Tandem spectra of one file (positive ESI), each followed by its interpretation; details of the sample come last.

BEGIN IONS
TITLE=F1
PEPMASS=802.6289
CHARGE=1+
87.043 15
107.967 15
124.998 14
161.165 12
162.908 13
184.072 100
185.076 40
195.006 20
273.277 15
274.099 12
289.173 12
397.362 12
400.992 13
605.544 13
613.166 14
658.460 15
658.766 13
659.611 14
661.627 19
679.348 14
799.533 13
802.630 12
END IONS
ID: Fragments are those of a phosphatidylcholine. Mass fits PC 37:1, C45H88NO8P, as [M+H]+. Retention 9.4 min.
Peaks:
- 802.630 = precursor
- 661.627 = C40H86O4P+
- 659.611 = C40H84O4P+
- 658.460 = C36H67O8P+•
- 195.006 = C5H8O6P+
- 184.072 = C9H12O4+•

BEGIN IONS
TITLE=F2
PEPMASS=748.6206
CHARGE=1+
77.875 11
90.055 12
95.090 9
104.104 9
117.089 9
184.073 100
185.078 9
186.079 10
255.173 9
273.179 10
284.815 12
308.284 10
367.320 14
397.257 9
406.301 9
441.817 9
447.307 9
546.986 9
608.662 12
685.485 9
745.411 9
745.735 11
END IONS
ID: Lipid: PC O-34:0 (C42H86NO7P, [M+H]+). Retention 9.4 min.
Peaks:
- 367.320 = C23H43O3+
- 255.173 = C11H28O4P+
- 184.073 = C5H15NO4P+
- 90.055 = C3H8NO2+

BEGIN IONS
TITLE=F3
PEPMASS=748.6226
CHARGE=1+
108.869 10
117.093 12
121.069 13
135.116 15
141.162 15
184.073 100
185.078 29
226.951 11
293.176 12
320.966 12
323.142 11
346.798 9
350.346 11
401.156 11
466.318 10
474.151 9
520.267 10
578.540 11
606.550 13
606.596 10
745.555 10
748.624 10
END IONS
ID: [M+H]+ of PC O-34:0, C42H86NO7P (rule-based lipid annotation). Retention 8.9 min.
Peaks:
- 748.624 = precursor
- 578.540 = C41H70O+•
- 293.176 = C17H25O4+
- 184.073 = C5H15NO4P+
- 135.116 = C10H15+

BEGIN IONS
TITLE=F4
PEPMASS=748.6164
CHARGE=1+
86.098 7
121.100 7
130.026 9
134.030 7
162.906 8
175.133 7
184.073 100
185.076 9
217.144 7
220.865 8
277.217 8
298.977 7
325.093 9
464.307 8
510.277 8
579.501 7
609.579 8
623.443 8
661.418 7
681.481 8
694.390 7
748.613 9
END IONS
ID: Lipid: PC O-34:0 (C42H86NO7P, [M+H]+). Retention 9.2 min.
Peaks:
- 748.613 = precursor
- 609.579 = C39H77O4+
- 277.217 = C18H29O2+
- 217.144 = C11H21O4+
- 184.073 = C5H15NO4P+
- 175.133 = C9H19O3+
- 130.026 = CH9NO4P+

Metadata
Source: Mus musculus
Acquired on: maXis
Preparation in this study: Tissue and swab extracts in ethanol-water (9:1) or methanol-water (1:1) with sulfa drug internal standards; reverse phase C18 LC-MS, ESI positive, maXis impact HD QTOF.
This injection: sex: female; method: extraction ethanol-water (9:1); C18 positive ESI; extract: ethanol-water (9:1); genotype: specific pathogen free; health: healthy
Study: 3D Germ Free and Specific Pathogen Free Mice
Tags: mouse
